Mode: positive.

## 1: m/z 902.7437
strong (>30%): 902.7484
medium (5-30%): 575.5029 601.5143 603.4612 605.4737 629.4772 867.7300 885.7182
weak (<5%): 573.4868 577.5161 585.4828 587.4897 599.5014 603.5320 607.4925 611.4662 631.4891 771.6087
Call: Ion formula C55H100NO8+; adduct and structure open. Likely class: Glycerolipids. Confidence 0.98. Eluted at 9.1 min.
Peak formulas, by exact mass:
- 902.7484 precursor
- 885.7182 C55H97O8+
- 867.7300 C55H97NO6+•
- 771.6087 C48H83O7+
- 629.4772 C39H65O6+
- 607.4925 C37H67O6+
- 605.4737 C37H65O6+
- 603.5320 C39H71O4+
- 603.4612 C37H63O6+
- 599.5014 C39H67O4+
- 587.4897 C34H67O7+
- 577.5161 C37H69O4+
- 575.5029 C37H67O4+
- 573.4868 C37H65O4+

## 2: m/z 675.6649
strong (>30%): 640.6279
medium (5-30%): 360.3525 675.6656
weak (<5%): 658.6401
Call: Not annotated. Eluted at 9.2 min.

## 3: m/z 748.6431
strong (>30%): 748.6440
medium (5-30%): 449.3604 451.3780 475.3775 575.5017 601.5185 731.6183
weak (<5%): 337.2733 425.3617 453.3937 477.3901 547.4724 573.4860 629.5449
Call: [M+NH4]+ of TG 43:3, C46H82O6 (rule-based lipid annotation). Eluted at 9.2 min.
Peak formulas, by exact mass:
- 748.6440 precursor
- 731.6183 C46H83O6+
- 601.5185 C39H69O4+
- 575.5017 C37H67O4+
- 573.4860 C37H65O4+
- 547.4724 C35H63O4+
- 475.3775 C30H51O4+
- 453.3937 C28H53O4+
- 451.3780 C28H51O4+
- 449.3604 C28H49O4+
- 425.3617 C26H49O4+
- 337.2733 C21H37O3+

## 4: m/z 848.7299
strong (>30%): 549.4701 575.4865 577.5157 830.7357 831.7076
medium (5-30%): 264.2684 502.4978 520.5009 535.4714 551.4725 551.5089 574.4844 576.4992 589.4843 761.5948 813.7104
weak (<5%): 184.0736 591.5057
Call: No annotation. Eluted at 9.2 min.

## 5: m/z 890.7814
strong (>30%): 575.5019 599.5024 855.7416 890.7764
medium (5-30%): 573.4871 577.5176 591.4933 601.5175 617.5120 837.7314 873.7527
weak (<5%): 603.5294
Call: Ion C55H104NO7+, likely [M+NH4]+ of C55H100O7; structure open. Likely class: Glycerolipids. Confidence 0.98. Eluted at 9.1 min.
Peak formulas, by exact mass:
- 890.7764 precursor
- 873.7527 C55H101O7+
- 855.7416 C55H99O6+
- 837.7314 C55H97O5+
- 617.5120 C39H69O5+
- 601.5175 C39H69O4+
- 577.5176 C37H69O4+
- 575.5019 C37H67O4+
- 573.4871 C37H65O4+

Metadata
Sample: run type: pooled QC; method: QTOF positive mode
Study: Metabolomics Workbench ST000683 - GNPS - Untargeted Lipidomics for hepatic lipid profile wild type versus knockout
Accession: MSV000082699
